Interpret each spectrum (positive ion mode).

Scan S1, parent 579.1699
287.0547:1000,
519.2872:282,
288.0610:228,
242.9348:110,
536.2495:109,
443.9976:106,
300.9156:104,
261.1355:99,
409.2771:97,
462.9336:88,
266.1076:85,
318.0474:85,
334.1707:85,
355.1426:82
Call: Ion formula C27H31O14+; adduct and structure open. Class: Flavonoids. (p = 0.99). tR 3.4 min.
Peaks: 287.0547 C15H11O6+

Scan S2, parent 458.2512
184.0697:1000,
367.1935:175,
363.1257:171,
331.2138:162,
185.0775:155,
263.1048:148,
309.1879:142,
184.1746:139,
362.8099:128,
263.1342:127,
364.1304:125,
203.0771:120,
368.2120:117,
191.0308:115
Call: No confident match or formula. tR 3.5 min.

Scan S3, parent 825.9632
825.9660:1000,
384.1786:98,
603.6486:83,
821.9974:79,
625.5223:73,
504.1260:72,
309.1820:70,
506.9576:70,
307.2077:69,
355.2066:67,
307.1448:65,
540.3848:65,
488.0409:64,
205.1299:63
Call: Unknown. tR 3.7 min.

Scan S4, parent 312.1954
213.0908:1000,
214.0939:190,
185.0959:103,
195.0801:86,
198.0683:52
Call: Tentative composition C20H26NO2+. (p = 0.88). tR 3.9 min.
Peaks: 185.0959 C13H13O+; 195.0801 C14H11O+; 213.0908 C14H13O2+ (C6H13N lost)

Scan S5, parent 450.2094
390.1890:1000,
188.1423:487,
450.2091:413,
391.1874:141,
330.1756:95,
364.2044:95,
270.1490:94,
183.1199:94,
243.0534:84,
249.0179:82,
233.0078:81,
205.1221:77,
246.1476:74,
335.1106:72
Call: Unassigned. tR 5.4 min.

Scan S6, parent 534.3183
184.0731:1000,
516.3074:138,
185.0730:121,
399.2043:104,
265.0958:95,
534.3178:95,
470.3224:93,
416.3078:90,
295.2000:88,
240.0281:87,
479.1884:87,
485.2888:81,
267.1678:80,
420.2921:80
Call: Ion formula C26H49NO8P+; adduct and structure open. Class: Glycerophospholipids. (p = 0.91). tR 5.5 min.
Peaks: 184.0731 C5H15NO4P+; 516.3074 C26H47NO7P+ (H2O lost); 534.3178 precursor

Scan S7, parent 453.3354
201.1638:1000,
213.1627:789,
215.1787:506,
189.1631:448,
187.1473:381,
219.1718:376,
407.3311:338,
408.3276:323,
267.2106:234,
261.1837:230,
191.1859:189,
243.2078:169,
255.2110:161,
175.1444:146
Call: Ion formula C30H45O3+; adduct and structure open. (p = 1.00). tR 5.6 min.
Peaks: 187.1473 C14H19+; 189.1631 C14H21+; 201.1638 C15H21+; 213.1627 C16H21+; 215.1787 C16H23+; 255.2110 C19H27+; 261.1837 C17H25O2+; 267.2106 C20H27+; 407.3311 C29H43O+ (CH2O2 lost)

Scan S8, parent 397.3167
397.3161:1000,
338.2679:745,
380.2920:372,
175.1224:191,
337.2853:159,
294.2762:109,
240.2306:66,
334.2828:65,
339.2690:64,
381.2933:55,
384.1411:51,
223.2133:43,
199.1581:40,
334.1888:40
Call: C21H41N4O3+; most likely C21H40N4O3 as [M+H]+. No structure assigned. Class: Carboxylic acids and derivatives. (p = 0.91). tR 5.7 min.
Peaks: 175.1224 C11H15N2+; 337.2853 C20H37N2O2+ (CH4N2O lost); 338.2679 C20H36NO3+ (CH5N3 lost); 380.2920 C21H38N3O3+ (NH3 lost); 397.3161 precursor

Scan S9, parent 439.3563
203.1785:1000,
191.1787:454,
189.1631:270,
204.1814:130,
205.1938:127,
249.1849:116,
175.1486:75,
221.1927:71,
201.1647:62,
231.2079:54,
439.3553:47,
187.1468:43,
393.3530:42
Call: Ion formula C30H47O2+; adduct and structure open. Class: Prenol lipids. (p = 1.00). tR 6.3 min.
Peaks: 175.1486 C13H19+; 189.1631 C14H21+; 191.1787 C14H23+; 203.1785 C15H23+; 249.1849 C16H25O2+; 393.3530 C29H45+ (CH2O2 lost); 439.3553 precursor

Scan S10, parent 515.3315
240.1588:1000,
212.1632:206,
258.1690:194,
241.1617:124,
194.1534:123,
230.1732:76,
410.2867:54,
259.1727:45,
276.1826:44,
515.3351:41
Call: Ion formula C26H47N2O8+; adduct and structure open. Another ion of the same compound would help confirm this. (p = 0.97). tR 6.3 min.
Peaks: 194.1534 C12H20NO+; 240.1588 C13H22NO3+; 258.1690 C13H24NO4+; 515.3351 precursor

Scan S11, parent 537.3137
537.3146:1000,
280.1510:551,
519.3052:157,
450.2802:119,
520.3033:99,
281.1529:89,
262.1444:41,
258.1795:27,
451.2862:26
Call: Ion formula C26H46N2NaO8+; adduct and structure open. (p = 0.99). tR 6.3 min.
Peaks: 262.1444 C15H20NO3+; 280.1510 C13H23NNaO4+; 450.2802 C23H41NNaO6+ (C3H5NO2 lost); 519.3052 C26H44N2NaO7+ (H2O lost); 537.3146 precursor

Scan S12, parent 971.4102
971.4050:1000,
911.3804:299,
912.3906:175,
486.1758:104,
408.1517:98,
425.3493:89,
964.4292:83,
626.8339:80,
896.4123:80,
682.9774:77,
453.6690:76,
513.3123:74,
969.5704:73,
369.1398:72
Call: Not annotated. tR 6.3 min.

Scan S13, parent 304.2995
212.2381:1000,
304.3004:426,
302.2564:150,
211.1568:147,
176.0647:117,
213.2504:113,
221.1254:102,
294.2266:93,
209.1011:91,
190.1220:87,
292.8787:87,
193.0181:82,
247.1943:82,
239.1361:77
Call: Ion formula C21H38N+; adduct and structure open. Class: Benzene and substituted derivatives. (p = 0.94). tR 6.5 min.
Peaks: 212.2381 C14H30N+ (C7H8 lost); 304.3004 precursor

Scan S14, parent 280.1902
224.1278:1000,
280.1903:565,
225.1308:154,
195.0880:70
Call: C16H26NO3+; most likely C16H25NO3 as [M+H]+. No structure assigned. (p = 0.96). tR 6.5 min.
Peaks: 224.1278 C12H18NO3+ (C4H8 lost); 280.1903 precursor

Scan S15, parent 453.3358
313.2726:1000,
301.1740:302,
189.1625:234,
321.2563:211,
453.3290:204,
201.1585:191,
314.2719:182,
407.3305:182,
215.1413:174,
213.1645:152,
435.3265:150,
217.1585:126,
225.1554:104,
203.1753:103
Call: Ion formula C30H45O3+; adduct and structure open. (p = 0.99). tR 6.5 min.
Peaks: 213.1645 C16H21+; 217.1585 C15H21O+; 313.2726 C19H37O3+; 321.2563 C24H33+; 407.3305 C29H43O+ (CH2O2 lost); 435.3265 C30H43O2+ (H2O lost)
Ranked candidates: euscaphic acid, CC1CCC2(C(=O)O)CCC3(C)C(=CCC4C5(C)CC(O)C(O)C(C)(C)C5CCC43C)C2C1(C)O as [M+H-2H2O]+ 0.08; Sculponeatic acid, CC1(C)C=C(CO)C2(C)C1CCC1(C)C2CC=C2C3C(O)C(C)(C)CCC3(C(=O)O)CCC21C as [M+H-H2O]+ 0.04; Gypsogenin, CC1(C)CCC2(C(=O)O)CCC3(C)C(=CCC4C5(C)CCC(O)C(C)(C=O)C5CCC43C)C2C1 as [M+H-H2O]+ 0.04; other 0.84

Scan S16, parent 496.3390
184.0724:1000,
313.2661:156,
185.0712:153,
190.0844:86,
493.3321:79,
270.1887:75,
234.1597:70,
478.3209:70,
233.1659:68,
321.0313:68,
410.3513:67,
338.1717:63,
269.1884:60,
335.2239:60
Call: Ion formula C24H51NO7P+; adduct and structure open. Class: Glycerophospholipids. (p = 0.99). tR 6.5 min.
Peaks: 184.0724 C5H15NO4P+; 269.1884 C12H30O4P+; 338.1717 C14H29NO6P+

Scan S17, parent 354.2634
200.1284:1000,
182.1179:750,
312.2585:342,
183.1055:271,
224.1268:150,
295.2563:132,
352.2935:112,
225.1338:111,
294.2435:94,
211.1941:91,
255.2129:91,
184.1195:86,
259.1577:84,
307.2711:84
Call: Ion formula C20H36NO4+; adduct and structure open. (p = 0.97). tR 6.6 min.
Peaks: 182.1179 C10H16NO2+; 200.1284 C10H18NO3+; 294.2435 C18H32NO2+ (C2H4O2 lost)

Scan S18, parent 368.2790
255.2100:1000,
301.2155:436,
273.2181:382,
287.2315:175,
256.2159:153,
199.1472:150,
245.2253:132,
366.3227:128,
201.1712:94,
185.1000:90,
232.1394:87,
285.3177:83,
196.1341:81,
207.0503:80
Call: Ion formula C21H38NO4+; adduct and structure open. (p = 0.98). tR 6.7 min.
Peaks: 199.1472 C15H19+; 245.2253 C18H29+; 255.2100 C19H27+; 301.2155 C20H29O2+ (CH9NO2 lost)

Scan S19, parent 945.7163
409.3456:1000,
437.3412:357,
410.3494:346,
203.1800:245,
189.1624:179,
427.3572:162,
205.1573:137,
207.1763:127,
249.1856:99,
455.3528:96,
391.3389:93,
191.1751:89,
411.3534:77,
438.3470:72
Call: Ion formula C60H97O8+; adduct and structure open. Class: Prenol lipids. (p = 0.97). tR 6.7 min.
Peaks: 203.1800 C15H23+; 249.1856 C16H25O2+; 409.3456 C29H45O+; 427.3572 C29H47O2+; 437.3412 C30H45O2+; 455.3528 C30H47O3+
Ranked candidates for C30H48O4 [2M+H]+: Maslinic acid, CC1(C)CCC2(C(=O)O)CCC3(C)C(=CCC4C5(C)CC(O)C(O)C(C)(C)C5CCC43C)C2C1 0.30; Corosolic acid, CC1CCC2(C(=O)O)CCC3(C)C(=CCC4C5(C)CC(O)C(O)C(C)(C)C5CCC43C)C2C1C 0.24; other 0.46

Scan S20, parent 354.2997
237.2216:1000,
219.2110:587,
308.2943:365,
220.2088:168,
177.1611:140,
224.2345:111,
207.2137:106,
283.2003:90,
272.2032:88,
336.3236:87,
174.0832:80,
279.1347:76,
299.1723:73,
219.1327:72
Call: Ion formula C21H40NO3+; adduct and structure open. (p = 0.99). tR 7.7 min.
Peaks: 219.2110 C16H27+; 237.2216 C16H29O+; 308.2943 C20H38NO+ (CH2O2 lost)

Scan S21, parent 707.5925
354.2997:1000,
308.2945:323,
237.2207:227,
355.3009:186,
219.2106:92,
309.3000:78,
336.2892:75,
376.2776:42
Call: Ion formula C42H79N2O6+; adduct and structure open. Class: Carboxylic acids and derivatives. (p = 0.96). tR 7.7 min.
Peaks: 219.2106 C16H27+; 237.2207 C16H29O+; 308.2945 C20H38NO+; 336.2892 C21H38NO2+; 354.2997 C21H40NO3+

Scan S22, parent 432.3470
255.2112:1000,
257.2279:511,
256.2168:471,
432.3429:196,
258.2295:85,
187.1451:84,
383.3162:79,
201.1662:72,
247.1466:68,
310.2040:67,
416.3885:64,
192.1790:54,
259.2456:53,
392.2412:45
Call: Ion formula C27H46NO3+; adduct and structure open. (p = 0.97). tR 7.8 min.
Peaks: 255.2112 C19H27+

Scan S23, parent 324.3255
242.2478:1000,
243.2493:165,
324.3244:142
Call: C21H42NO+; most likely C21H41NO as [M+H]+. No structure assigned. (p = 0.96). tR 8.7 min.
Peaks: 242.2478 C15H32NO+ (C6H10 lost); 324.3244 precursor
Ranked candidates for C21H41NO [M+H]+: CCCCCCCCCCCCCCC(=O)NC1CCCCC1 (in silico) 0.10; other 0.90

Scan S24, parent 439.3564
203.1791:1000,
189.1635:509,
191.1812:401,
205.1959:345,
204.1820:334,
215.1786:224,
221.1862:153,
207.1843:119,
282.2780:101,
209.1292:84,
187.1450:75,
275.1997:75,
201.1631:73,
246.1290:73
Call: Ion formula C30H47O2+; adduct and structure open. Class: Prenol lipids. (p = 1.00). tR 8.7 min.
Peaks: 189.1635 C14H21+; 201.1631 C15H21+; 203.1791 C15H23+; 215.1786 C16H23+; 275.1997 C18H27O2+
Ranked candidates for C30H48O3 [M+H-H2O]+: Katonic acid, CC1(C(=O)O)CCC2(C)CCC3(C)C(=CCC4C5(C)CCC(O)C(C)(C)C5CCC43C)C2C1 0.18; Dulcioic acid, CC1C(C(=O)O)CCC2(C)CCC3(C)C(=CCC4C5(C)CCC(O)C(C)(C)C5CCC43C)C12 0.07; Ursolic acid (Malol), CC1CC(C(=O)O)C2CCC3(C)C(=CCC4C5(C)CCC(O)C(C)(C)C5CCC43C)C2C1C 0.05; Maprounic acid b805169k075, CC1CCC2(C)CCC3(C)C(=CCC4C5(C)CCC(O)C(C)(C)C5CCC43C)C2C1C(=O)O 0.05; CC(C)C1CCC2C3=CCC4C5(C)CCC(O)C(C)(C)C5CCC4(C)C3(C)CCC21C(=O)O 0.03; other 0.62

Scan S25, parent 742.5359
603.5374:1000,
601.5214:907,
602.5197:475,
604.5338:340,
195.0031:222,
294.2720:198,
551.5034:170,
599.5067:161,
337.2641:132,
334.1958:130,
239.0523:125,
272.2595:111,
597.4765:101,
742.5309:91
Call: PE 36:3, C41H76NO8P, [M+H]+; phosphatidylethanolamine by its class-specific fragments. Only the total of carbons and double bonds is known. tR 8.9 min.
Peaks: 272.2595 C16H34NO2+; 551.5034 C35H67O4+; 601.5214 C39H69O4+; 742.5309 precursor

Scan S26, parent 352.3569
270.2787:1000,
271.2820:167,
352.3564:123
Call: C23H46NO+; most likely C23H45NO as [M+H]+. No structure assigned. (p = 0.91). tR 9.4 min.
Peaks: 270.2787 C17H36NO+ (C6H10 lost); 352.3564 precursor
Ranked candidates for C23H45NO [M+H]+: N-cyclohexylheptadecanamide, CCCCCCCCCCCCCCCCC(=O)NC1CCCCC1 0.25; CCCCCCCCCCCCCCCC(=O)N(C)C1CCCCC1 (in silico) 0.04; other 0.71

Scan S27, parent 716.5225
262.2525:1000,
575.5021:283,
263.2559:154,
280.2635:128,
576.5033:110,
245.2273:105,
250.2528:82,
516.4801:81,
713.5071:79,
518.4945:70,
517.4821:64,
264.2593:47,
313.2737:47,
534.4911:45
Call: C39H75NO8P+; most likely C39H74NO8P as [M+H]+. No structure assigned. Class: Glycerophospholipids. (p = 0.91). tR 9.5 min.
Peaks: 245.2273 C18H29+; 250.2528 C17H32N+; 262.2525 C18H32N+; 280.2635 C18H34NO+; 313.2737 C19H37O3+; 517.4821 C31H65O5+; 518.4945 C34H64NO2+; 575.5021 C37H67O4+

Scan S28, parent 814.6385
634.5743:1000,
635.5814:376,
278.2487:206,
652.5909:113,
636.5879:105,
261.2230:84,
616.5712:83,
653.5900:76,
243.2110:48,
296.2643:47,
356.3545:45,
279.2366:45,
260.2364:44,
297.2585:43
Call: C46H88NO10+; most likely C46H87NO10 as [M+H]+. No structure assigned. Class: Sphingolipids. (p = 0.94). tR 9.8 min.
Peaks: 243.2110 C18H27+; 260.2364 C18H30N+; 278.2487 C18H32NO+; 297.2585 C22H33+; 634.5743 C40H76NO4+

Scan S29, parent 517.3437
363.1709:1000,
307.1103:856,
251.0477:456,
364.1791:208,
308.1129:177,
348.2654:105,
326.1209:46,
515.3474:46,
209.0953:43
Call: C31H50O4P+; most likely C31H49O4P as [M+H]+. No structure assigned. Class: Organic phosphoric acids and derivatives. (p = 0.91). tR 9.8 min.
Peaks: 209.0953 C15H13O+; 307.1103 C16H20O4P+; 363.1709 C20H28O4P+; 364.1791 C20H29O4P+•
Ranked candidates for C31H49O4P [M+H]+: CC(C)OP(=O)(Oc1ccc(C(C)(C)C)cc1C(C)(C)C)Oc1ccc(C(C)(C)C)cc1C(C)(C)C (in silico) 0.14; CCCOP(=O)(Oc1ccc(C(C)(C)C)cc1C(C)(C)C)Oc1ccc(C(C)(C)C)cc1C(C)(C)C (in silico) 0.06; other 0.80

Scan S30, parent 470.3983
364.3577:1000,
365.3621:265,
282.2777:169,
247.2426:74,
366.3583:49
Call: Ion formula C31H52NO2+; adduct and structure open. Another ion of the same compound would help confirm this. (p = 0.92). tR 10.0 min.
Peaks: 247.2426 C18H31+; 282.2777 C18H36NO+; 364.3577 C24H46NO+

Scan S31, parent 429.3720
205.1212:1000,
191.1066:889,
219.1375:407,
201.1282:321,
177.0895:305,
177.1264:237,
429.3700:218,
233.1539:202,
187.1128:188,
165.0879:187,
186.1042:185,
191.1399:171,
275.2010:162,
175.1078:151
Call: Ion formula C29H49O2+; adduct and structure open. (p = 0.97). tR 10.0 min.
Peaks: 177.1264 C12H17O+; 186.1042 C13H14O+•; 191.1066 C12H15O2+; 201.1282 C14H17O+; 205.1212 C13H17O2+; 219.1375 C14H19O2+; 233.1539 C15H21O2+; 275.2010 C18H27O2+; 429.3700 precursor

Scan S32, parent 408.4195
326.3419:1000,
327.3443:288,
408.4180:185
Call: C27H54NO+; most likely C27H53NO as [M+H]+. No structure assigned. Class: Fatty Acyls. (p = 0.94). tR 10.5 min.
Peaks: 326.3419 C21H44NO+ (C6H10 lost); 408.4180 precursor

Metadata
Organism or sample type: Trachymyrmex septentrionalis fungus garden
MS platform: maXis
Material: fungus garden
Extract: dichloromethane/methanol
Method: C18 reversed phase, ESI, maXis Q-TOF
Dataset: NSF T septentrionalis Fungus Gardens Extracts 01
